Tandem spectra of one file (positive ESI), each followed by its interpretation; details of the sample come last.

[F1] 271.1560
106.0656 (6, C7H8N+), 108.0687 (5), 114.0917 (96, C6H12NO+), 115.0951 (6), 123.0919 (100, C7H11N2+), 124.0760 (7, C7H10NO+), 124.0954 (8), 149.0711 (9, C8H9N2O+), 254.1285 (6, C15H16N3O+ loss of NH3), 271.1541 (13, C15H19N4O+ (precursor))
Interpretation: C15H19N4O+; most likely C15H18N4O as [M+H]+. No structure assigned. Eluted at 133 s.
Candidates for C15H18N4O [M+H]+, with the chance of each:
1,3-bis(3-amino-4-methylphenyl)urea, Cc1ccc(NC(=O)Nc2ccc(C)c(N)c2)cc1N, p=16%
1,3-bis(5-amino-2-methylphenyl)urea, Cc1ccc(N)cc1NC(=O)Nc1cc(N)ccc1C, p=14%
other, p=70%

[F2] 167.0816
106.0655 (31, C7H8N+ loss of CH3NO2), 116.9635 (7), 121.0762 (7, C7H9N2+ loss of CH2O2), 123.0917 (41, C7H11N2+ loss of CO2), 124.0463 (7), 124.0758 (22, C7H10NO+ loss of HNCO), 134.9739 (7), 149.0710 (100, C8H9N2O+ loss of H2O), 150.0745 (10), 167.0815 (63, C8H11N2O2+ (precursor))
Interpretation: C8H11N2O2+; most likely C8H10N2O2 as [M+H]+. No structure assigned. Eluted at 125 s.

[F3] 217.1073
83.0497 (17, C5H7O+), 89.0602 (11, C4H9O2+), 101.0601 (15, C5H9O2+), 111.0444 (59, C6H7O2+), 129.0547 (24, C6H9O3+ loss of C4H8O2), 155.0702 (100), 156.0736 (11), 173.0809 (78), 199.0965 (9, C10H15O4+ loss of H2O), 217.1069 (62, C10H17O5+ (precursor))
Interpretation: Composition C10H17O5+; not identified further. Eluted at 138 s.

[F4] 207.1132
84.0814 (12, C5H10N+), 110.0716 (12), 121.0762 (42, C7H9N2+ loss of C4H6O2), 124.0758 (20, C7H10NO+ loss of C4H5NO), 149.0709 (100, C8H9N2O+ loss of C3H6O), 163.1229 (18, C10H15N2+ loss of CO2), 166.0736 (21), 191.0814 (33, C10H11N2O2+ loss of CH4), 203.9384 (16), 207.1129 (95, C11H15N2O2+ (precursor))
Interpretation: Composition C11H15N2O2+; not identified further. Eluted at 131 s.

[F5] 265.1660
75.1004 (25), 100.0761 (61, C5H10NO+), 102.0554 (18, C4H8NO2+), 103.0758 (22, C5H11O2+), 110.0716 (11, C5H8N3+), 149.0709 (16, C8H9N2O+), 167.0816 (20, C8H11N2O2+ loss of C5H10N2), 184.1331 (29, C10H18NO2+ loss of C3H3N3), 248.1391 (36, C13H18N3O2+ loss of NH3), 265.1659 (100, C13H21N4O2+ (precursor))
Interpretation: Composition C13H21N4O2+; not identified further. Likely class: Benzene and substituted derivatives. Eluted at 134 s.

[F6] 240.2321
76.0763 (17, C3H10NO+), 83.0860 (7, C6H11+), 140.1433 (11, C9H18N+), 156.1384 (2), 158.1539 (64, C9H20NO+ loss of C6H10), 159.1573 (7), 240.2319 (100, C15H30NO+ (precursor))
Interpretation: Composition C15H30NO+; not identified further. Eluted at 141 s.

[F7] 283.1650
117.0912 (10, C6H13O2+), 121.0762 (15, C7H9N2+), 124.0759 (6, C7H10NO+), 149.0710 (100, C8H9N2O+), 150.0746 (9), 163.1228 (7, C10H15N2+), 166.0736 (8), 167.0815 (22, C8H11N2O2+), 207.1127 (75, C11H15N2O2+ loss of C3H8O2), 208.1161 (11)
Interpretation: C14H23N2O4+; most likely C14H22N2O4 as [M+H]+. No structure assigned. Eluted at 130 s.

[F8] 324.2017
111.0444 (21, C6H7O2+), 114.0929 (20), 155.0702 (68), 158.1174 (15, C8H16NO2+), 173.0809 (76), 174.0868 (12), 217.1068 (61), 218.1098 (14), 261.1331 (100, C12H21O6+ loss of C2H9NO), 262.1372 (17)
Interpretation: Composition C14H30NO7+; not identified further. Eluted at 125 s.

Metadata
Sample origin: Homo sapiens
Mass spectrometer: Q Exactive
Study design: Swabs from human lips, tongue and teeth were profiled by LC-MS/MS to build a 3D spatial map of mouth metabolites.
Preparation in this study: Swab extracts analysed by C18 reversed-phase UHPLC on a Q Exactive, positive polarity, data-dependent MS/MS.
Material: mouth swab
Method: C18 RP-UHPLC, Q Exactive, positive mode
Dataset: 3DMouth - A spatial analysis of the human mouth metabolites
Keywords: Human, Swab, Mouth, Teeth
